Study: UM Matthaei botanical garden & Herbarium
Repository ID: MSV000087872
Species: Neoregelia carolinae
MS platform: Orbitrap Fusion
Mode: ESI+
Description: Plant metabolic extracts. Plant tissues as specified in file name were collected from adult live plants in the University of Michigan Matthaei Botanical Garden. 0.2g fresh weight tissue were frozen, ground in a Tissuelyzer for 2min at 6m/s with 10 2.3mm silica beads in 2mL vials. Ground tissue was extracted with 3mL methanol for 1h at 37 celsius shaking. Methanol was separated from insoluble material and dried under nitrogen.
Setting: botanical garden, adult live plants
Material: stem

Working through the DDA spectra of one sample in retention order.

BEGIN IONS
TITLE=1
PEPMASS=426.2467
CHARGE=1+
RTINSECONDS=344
307.187 100 C16H28NaO4+
426.245 28 C20H37NNaO7+ precursor
251.161 12 C13H24NaO3+
408.234 8 C20H35NNaO6+ loss of H2O
289.177 6 C16H26NaO3+
336.999 6
337.036 6
364.247 6 C19H35NNaO4+ loss of CH2O3
390.225 4
325.196 4
END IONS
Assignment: Tentative composition C20H37NNaO7+. Class: Carboxylic acids and derivatives.

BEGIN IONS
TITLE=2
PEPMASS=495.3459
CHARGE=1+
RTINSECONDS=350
435.325 100 C30H43O2+ loss of C2H4O2
95.086 24 C7H11+
229.195 22 C17H25+
253.194 18 C19H25+
215.179 17 C16H23+
495.347 14 C32H47O4+ precursor
187.148 13 C14H19+
109.101 13 C8H13+
281.226 12 C21H29+
227.179 9 C17H23+
145.101 9 C11H13+
185.132 9 C14H17+
121.101 8 C9H13+
213.164 8 C16H21+
157.101 8 C12H13+
297.184 7
159.116 7 C12H15+
119.085 7 C9H11+
197.132 7 C15H17+
241.195 7 C18H25+
175.148 7 C13H19+
81.070 7 C6H9+
392.270 7
294.234 7
239.179 7 C18H23+
173.132 7 C13H17+
147.117 7 C11H15+
339.232 6 C23H31O2+
END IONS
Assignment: Tentative composition C32H47O4+.

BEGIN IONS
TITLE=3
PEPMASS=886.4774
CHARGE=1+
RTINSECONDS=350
435.325 100 C30H43O2+
453.336 20 C30H45O3+
95.086 14 C7H11+
229.195 13 C17H25+
215.179 10 C16H23+
201.163 7 C15H21+
407.332 7 C29H43O+
417.314 7 C30H41O+
109.101 7 C8H13+
221.153 7 C14H21O2+
281.226 6 C21H29+
253.195 6 C19H25+
145.101 6 C11H13+
213.164 6 C16H21+
177.164 5 C13H21+
187.147 5 C14H19+
161.132 5 C12H17+
339.232 5 C23H31O2+
159.116 5 C12H15+
147.117 5 C11H15+
135.117 5 C10H15+
121.101 4 C9H13+
189.163 4 C14H21+
141.018 4 C6H5O4+
85.029 4 C4H5O2+
173.133 4 C13H17+
199.148 4 C15H19+
255.211 4 C19H27+
END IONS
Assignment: Likely formula C44H68O17 ([M+NH4]+, ion C44H72NO17+).

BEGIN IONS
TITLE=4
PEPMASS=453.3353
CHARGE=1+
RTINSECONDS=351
435.325 100 C30H43O2+ loss of H2O
453.335 64 C30H45O3+ precursor
95.086 31 C7H11+
201.164 16 C15H21+
215.179 15 C16H23+
407.332 14 C29H43O+ loss of CH2O2
187.148 14 C14H19+
159.117 14 C12H15+
121.101 13 C9H13+
161.132 13 C12H17+
109.101 13 C8H13+
229.195 13 C17H25+
147.116 13 C11H15+
221.153 12
135.117 11 C10H15+
175.148 10 C13H19+
173.132 10 C13H17+
185.132 10 C14H17+
145.101 10 C11H13+
133.101 10 C10H13+
123.117 10 C9H15+
107.086 10 C8H11+
213.163 9 C16H21+
281.225 9
199.148 8 C15H19+
171.117 8 C13H15+
179.143 8
253.195 7 C19H25+
END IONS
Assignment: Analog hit: Maslinic acid | CC1(C)CCC2(C(=O)O)CCC3(C)C(=CCC4C5(C)CC(O)C(O)C(C)(C)C5CCC43C)C2C1 | [M+H-H2O]+ | delta -2.0157 | -H2. 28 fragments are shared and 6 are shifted. Ion formula C30H45O3+. The scaffold is a hypothesis. Possibly an in-source product of 3.

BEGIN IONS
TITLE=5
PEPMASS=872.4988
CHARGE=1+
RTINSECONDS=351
435.325 100 C30H43O2+
453.337 30 C30H45O3+
85.029 21 C4H5O2+
145.049 20 C6H9O4+
229.195 14 C17H25+
215.179 10 C16H23+
95.086 9 C7H11+
201.162 8
221.152 8
109.101 8 C8H13+
127.039 7 C6H7O3+
187.148 7 C14H19+
337.058 7
147.117 7 C11H15+
247.169 6 C16H23O2+
161.132 6 C12H17+
97.029 6 C5H5O2+
745.623 6
417.312 5
213.164 5 C16H21+
281.227 5 C21H29+
407.330 5 C29H43O+
185.132 5 C14H17+
123.116 4 C9H15+
497.571 4
189.164 4 C14H21+
241.194 4
179.143 4 C12H19O+
END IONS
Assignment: Likely formula C44H70O16 ([M+NH4]+, ion C44H74NO16+).

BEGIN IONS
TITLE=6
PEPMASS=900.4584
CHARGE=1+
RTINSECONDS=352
435.325 100 C30H43O2+
453.334 14
95.086 14 C7H11+
229.195 13 C17H25+
215.179 10 C16H23+
281.226 9 C21H29+
159.117 8 C12H15+
201.163 8 C15H21+
109.101 8 C8H13+
407.329 8
339.230 8
417.314 7 C30H41O+
163.148 6 C12H19+
161.132 6 C12H17+
337.094 6
213.164 6 C16H21+
81.070 6 C6H9+
121.101 5 C9H13+
337.057 5 C15H13O9+
253.194 5 C19H25+
141.018 5 C6H5O4+
123.117 5 C9H15+
173.133 4 C13H17+
199.148 4 C15H19+
221.153 4 C14H21O2+
187.148 4 C14H19+
147.117 4 C11H15+
745.597 4
END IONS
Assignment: Likely formula C44H66O18 ([M+NH4]+, ion C44H70NO18+).

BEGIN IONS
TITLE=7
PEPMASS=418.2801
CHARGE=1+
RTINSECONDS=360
120.066 100 C4H10NO3+
102.055 43 C4H8NO2+
382.258 39 C21H36NO5+ loss of 2 H2O
364.247 27 C21H34NO4+ loss of 3 H2O
400.269 25 C21H38NO6+ loss of H2O
189.163 22 C14H21+
123.117 21 C9H15+
74.061 20 C3H8NO+
147.117 18 C11H15+
193.122 15 C12H17O2+
204.086 15 C8H14NO5+
158.081 14 C7H12NO3+
95.086 13 C7H11+
97.101 13 C7H13+
245.190 13
109.101 12 C8H13+
217.195 12 C16H25+
119.086 12 C9H11+
149.132 12 C11H17+
175.111 11 C12H15O+
121.101 11 C9H13+
81.070 10 C6H9+
263.200 9
244.118 9 C11H18NO5+
107.086 9 C8H11+
186.076 9 C8H12NO4+
163.148 8 C12H19+
133.101 8 C10H13+
END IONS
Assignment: Likely formula C21H39NO7 ([M+H]+, ion C21H40NO7+).

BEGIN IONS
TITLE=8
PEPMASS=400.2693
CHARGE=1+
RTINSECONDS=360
120.065 100 C4H10NO3+
102.055 42 C4H8NO2+
364.248 28 C21H34NO4+ loss of 2 H2O
400.266 28 C21H38NO6+ precursor
74.061 27 C3H8NO+
189.163 27 C14H21+
382.259 25 C21H36NO5+ loss of H2O
158.081 22 C7H12NO3+
191.143 20 C13H19O+
133.101 19 C10H13+
123.117 18 C9H15+
95.086 17 C7H11+
163.147 16
109.101 16 C8H13+
147.116 16 C11H15+
149.133 15 C11H17+
121.101 15 C9H13+
204.087 15 C8H14NO5+
245.189 14
107.086 14 C8H11+
97.102 14 C7H13+
81.070 14 C6H9+
186.076 13 C8H12NO4+
193.123 11 C12H17O2+
209.153 10 C13H21O2+
135.117 10 C10H15+
119.085 10 C9H11+
337.103 10
END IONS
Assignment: Composition C21H38NO6+; not identified further. Class: Carboxylic acids and derivatives. Co-elutes with 7, which gives this ion as a fragment: possibly formed in the source.

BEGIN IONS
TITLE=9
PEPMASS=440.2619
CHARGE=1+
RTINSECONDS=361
321.203 100 C17H30NaO4+
440.261 98 C21H39NNaO7+ precursor
422.250 17 C21H37NNaO6+ loss of H2O
265.177 16 C14H26NaO3+
339.214 6 C17H32NaO5+
378.261 6 C20H37NNaO4+ loss of CH2O3
404.239 6
303.192 4 C17H28NaO3+
142.047 4 C4H9NNaO3+
END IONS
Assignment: Likely formula C21H39NO7 ([M+Na]+, ion C21H39NNaO7+).

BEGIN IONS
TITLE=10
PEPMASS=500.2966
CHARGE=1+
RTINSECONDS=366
220.092 100 C7H14N3O5+
145.061 73 C5H9N2O3+
193.122 58 C12H17O2+
482.285 39 C24H40N3O7+ loss of H2O
109.101 36 C8H13+
189.164 34 C14H21+
95.086 32 C7H11+
133.061 27 C4H9N2O3+
500.295 26 C24H42N3O8+ precursor
97.102 23 C7H13+
350.232 23 C20H32NO4+
163.148 22 C12H19+
263.200 22
119.086 20 C9H11+
211.132 19 C12H19O3+
165.164 19 C12H21+
137.096 18 C9H13O+
147.116 17 C11H15+
207.174 16 C14H23O+
258.107 16
175.112 15 C12H15O+
60.045 14 C2H6NO+
123.117 14 C9H15+
93.070 13 C7H9+
245.190 13 C17H25O+
121.102 12 C9H13+
81.070 11 C6H9+
107.086 11 C8H11+
END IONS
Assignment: Likely formula C24H41N3O8 ([M+H]+, ion C24H42N3O8+).

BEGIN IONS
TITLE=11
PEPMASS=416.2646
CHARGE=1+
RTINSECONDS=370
120.066 100 C4H10NO3+
191.106 90 C12H15O2+
261.184 63
187.148 38 C14H19+
137.132 37 C10H17+
243.174 33
380.244 31 C21H34NO5+ loss of 2 H2O
215.179 29 C16H23+
362.230 29
95.086 22 C7H11+
137.060 19 C8H9O2+
145.102 19 C11H13+
102.056 16 C4H8NO2+
74.061 15 C3H8NO+
337.130 14
159.117 14 C12H15+
81.070 14 C6H9+
119.086 13 C9H11+
163.112 12 C11H15O+
292.154 12
97.102 12 C7H13+
310.166 12
205.122 11 C13H17O2+
205.159 11 C14H21O+
133.101 10 C10H13+
135.117 10 C10H15+
121.101 10 C9H13+
173.133 10 C13H17+
END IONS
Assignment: Likely formula C21H37NO7 ([M+H]+, ion C21H38NO7+). This ion alone may not settle the call.

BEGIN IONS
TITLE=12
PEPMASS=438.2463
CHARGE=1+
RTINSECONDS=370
438.246 100 C21H37NNaO7+ precursor
226.068 16 C8H13NNaO5+
263.161 10 C14H24NaO3+
337.198 9 C17H30NaO5+
420.236 6 C21H35NNaO6+ loss of H2O
376.246 4 C20H35NNaO4+ loss of CH2O3
319.188 3 C17H28NaO4+
235.167 3 C13H24NaO2+
352.172 3 C16H27NNaO6+ loss of C5H10O
275.197 2 C16H28NaO2+
394.220 1 C19H33NNaO6+ loss of C2H4O
142.047 1 C4H9NNaO3+
164.068 1 C7H11NNaO2+
358.238 1
346.342 1
END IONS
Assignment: Likely formula C21H37NO7 ([M+Na]+, ion C21H37NNaO7+).

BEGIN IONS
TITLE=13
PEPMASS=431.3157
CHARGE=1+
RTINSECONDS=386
289.216 100 C19H29O2+
271.205 84 C19H27O+
253.195 21 C19H25+
337.159 11
85.065 10 C5H9O+
431.314 4 C27H43O4+ precursor
END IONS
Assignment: Composition C27H43O4+; not identified further.

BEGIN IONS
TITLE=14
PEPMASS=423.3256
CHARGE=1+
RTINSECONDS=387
423.325 100 C29H43O2+ precursor
365.283 27 C26H37O+ loss of C3H6O
347.272 24 C26H35+ loss of C3H8O2
405.315 20 C29H41O+ loss of H2O
255.210 16 C19H27+
323.273 15 C24H35+
321.258 12 C24H33+
253.195 11 C19H25+
187.148 11 C14H19+
201.163 10 C15H21+
185.132 10 C14H17+
95.086 9 C7H11+
159.117 8 C12H15+
293.225 8 C22H29+
147.117 8 C11H15+
387.305 8 C29H39+ loss of 2 H2O
161.132 6 C12H17+
107.086 6 C8H11+
251.179 6 C19H23+
133.101 6 C10H13+
279.210 6 C21H27+
113.096 6 C7H13O+
199.147 6
109.101 6 C8H13+
149.132 6 C11H17+
213.164 6 C16H21+
203.179 6 C15H23+
157.099 5
END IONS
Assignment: Composition C29H43O2+; not identified further.

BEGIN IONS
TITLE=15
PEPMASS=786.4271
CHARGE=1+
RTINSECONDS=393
445.294 100 C27H41O5+
427.284 27 C27H39O4+
331.226 20 C21H31O3+
409.272 15 C27H37O3+
607.346 11 C33H51O10+
91.039 7 C3H7O3+
184.073 7
163.060 7 C6H11O5+
85.029 7 C4H5O2+
127.039 7 C6H7O3+
145.049 6 C6H9O4+
295.204 5
695.882 5
103.061 5
255.314 4
171.842 4
END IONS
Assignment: Likely formula C39H60O15 ([M+NH4]+, ion C39H64NO15+).

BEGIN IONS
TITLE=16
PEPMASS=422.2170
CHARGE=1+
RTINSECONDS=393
174.039 100 C6H8NO5+
173.132 77 C13H17+
386.196 48 C22H28NO5+ loss of 2 H2O
102.055 48 C4H8NO2+
214.071 43 C9H12NO5+
368.185 39 C22H26NO4+ loss of 3 H2O
231.173 38 C16H23O+
201.163 29 C15H21+
404.207 26 C22H30NO6+ loss of H2O
422.217 25 C22H32NO7+ precursor
203.179 23 C15H23+
227.143 23 C16H19O+
186.076 22 C8H12NO4+
213.164 20 C16H21+
120.066 19 C4H10NO3+
81.070 18 C6H9+
239.142 17 C17H19O+
358.200 17
105.070 16 C8H9+
130.050 15 C5H8NO3+
74.061 14 C3H8NO+
159.116 14 C12H15+
337.172 13
145.101 12 C11H13+
131.086 12 C10H11+
267.138 11
316.155 11 C18H22NO4+
211.147 10
END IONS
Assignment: Composition C22H32NO7+; not identified further.

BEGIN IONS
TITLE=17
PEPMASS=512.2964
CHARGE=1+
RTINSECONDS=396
133.061 100 C4H9N2O3+
362.232 91 C21H32NO4+
191.106 83 C12H15O2+
74.061 57 C3H8NO+
261.185 52 C17H25O2+
234.108 31 C8H16N3O5+
476.274 24 C25H38N3O6+ loss of 2 H2O
76.040 23 C2H6NO2+
316.227 23 C20H30NO2+
137.132 22 C10H17+
344.221 22 C21H30NO3+
292.154 20 C16H22NO4+
432.249 16 C23H34N3O5+ loss of C2H8O3
187.148 16 C14H19+
215.179 15 C16H23+
243.174 14 C17H23O+
334.239 13 C20H32NO3+
159.077 13 C6H11N2O3+
205.158 12 C14H21O+
135.116 11 C10H15+
161.132 10 C12H17+
318.205 10 C19H28NO3+
300.195 8 C19H26NO2+
145.101 8 C11H13+
81.070 7 C6H9+
205.122 7 C13H17O2+
97.101 7 C7H13+
326.211 7
END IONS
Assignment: Likely formula C25H41N3O8 ([M+H]+, ion C25H42N3O8+). Class: Peptidomimetics.
Ranked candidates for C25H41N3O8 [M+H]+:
- CCC(C)C1OC(=O)CNC(=O)CNC(=O)C(C(C)O)NC(=O)C(C)C(O)CC(=O)CCC=CC1C (in silico), p=14%
- other, p=86%

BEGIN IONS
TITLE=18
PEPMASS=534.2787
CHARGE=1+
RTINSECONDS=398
534.278 100 C25H41N3NaO8+ precursor
340.111 28 C12H19N3NaO7+
337.066 15 C12H14N2NaO8+
337.108 13
427.348 5
214.036 5 C8H8NO6+
89.078 5
217.806 5
137.991 5
220.748 5
138.989 4
88.971 4
END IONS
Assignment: Likely formula C25H41N3O8 ([M+Na]+, ion C25H41N3NaO8+). This ion alone may not settle the call.

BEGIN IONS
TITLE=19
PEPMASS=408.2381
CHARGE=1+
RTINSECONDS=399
102.055 100 C4H8NO2+
175.148 19 C13H19+
390.227 16 C22H32NO5+ loss of H2O
408.237 14 C22H34NO6+ precursor
203.179 9 C15H23+
337.167 7
253.159 6
289.179 6 C18H25O3+
120.066 6 C4H10NO3+
271.169 4 C18H23O2+
END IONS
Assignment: Likely formula C22H33NO6 ([M+H]+, ion C22H34NO6+).

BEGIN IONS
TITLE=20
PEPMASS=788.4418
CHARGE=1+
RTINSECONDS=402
447.310 100 C27H43O5+
429.296 20
315.231 15 C21H31O2+
91.039 10 C3H7O3+
163.060 10 C6H11O5+
145.050 8 C6H9O4+
411.290 8 C27H39O3+
85.029 7 C4H5O2+
609.360 6
127.039 5 C6H7O3+
333.243 5 C21H33O3+
554.349 4
469.971 4
END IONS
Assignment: Likely formula C39H62O15 ([M+NH4]+, ion C39H66NO15+). Class: Steroids and steroid derivatives.
Ranked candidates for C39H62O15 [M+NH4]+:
- CC1CCC2(OC1)OC1CC3C4CCC5CC(OC6OC(CO)C(OC7OC(CO)C(O)C(O)C7O)C(O)C6O)C(O)CC5(C)C4CC(=O)C3(C)C1C2C (in silico), p=11%
- CC1CCC2(OC1)OC1CC3C4CCC5CC(OC6OC(CO)C(OC7OC(CO)C(O)C(O)C7O)C(O)C6O)CCC5(C)C4C(=O)C(O)C3(C)C1C2C, p=5%
- other, p=84%

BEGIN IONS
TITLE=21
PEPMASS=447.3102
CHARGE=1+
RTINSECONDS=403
429.299 100 C27H41O4+ loss of H2O
447.310 68 C27H43O5+ precursor
315.231 60 C21H31O2+
411.288 52 C27H39O3+ loss of 2 H2O
69.070 25 C5H9+
297.221 21 C21H29O+
183.138 17 C11H19O2+
333.241 15 C21H33O3+
115.075 14 C6H11O2+
279.211 12
285.185 11 C19H25O2+
133.101 11 C10H13+
97.065 9 C6H9O+
187.148 9 C14H19+
303.195 8 C19H27O3+
125.096 7 C8H13O+
173.132 7 C13H17+
265.179 6 C16H25O3+
165.127 6 C11H17O+
109.065 5 C7H9O+
393.276 5
337.178 5
95.086 5 C7H11+
247.168 5 C16H23O2+
145.101 5 C11H13+
249.163 4
END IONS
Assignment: Composition C27H43O5+; not identified further. May be an in-source fragment of 20.

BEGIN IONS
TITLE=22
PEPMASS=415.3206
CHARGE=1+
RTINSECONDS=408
271.205 100 C19H27O+
253.194 63 C19H25+
415.320 52 C27H43O3+ precursor
283.241 40
397.309 36 C27H41O2+ loss of H2O
69.070 31 C5H9+
119.086 21 C9H11+
301.252 19 C21H33O+
337.197 17
379.299 17 C27H39O+ loss of 2 H2O
115.075 16 C6H11O2+
337.159 14
175.147 13 C13H19+
159.117 12 C12H15+
121.101 9 C9H13+
215.179 9 C16H23+
173.132 8 C13H17+
109.101 8 C8H13+
229.194 8 C17H25+
337.264 8
97.065 7 C6H9O+
125.096 7 C8H13O+
73.065 7 C4H9O+
147.117 6 C11H15+
82.913 6
END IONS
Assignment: Composition C27H43O3+; not identified further.
Ranked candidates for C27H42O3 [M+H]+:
- Smilagenone, CC1CCC2(OC1)OC1CC3C4CCC5CC(=O)CCC5(C)C4CCC3(C)C1C2C, p=21%
- CC1CCC2(OC1)OC1C(=O)C3C4CCC5CCCCC5(C)C4CCC3(C)C1C2C, p=4%
- other, p=75%
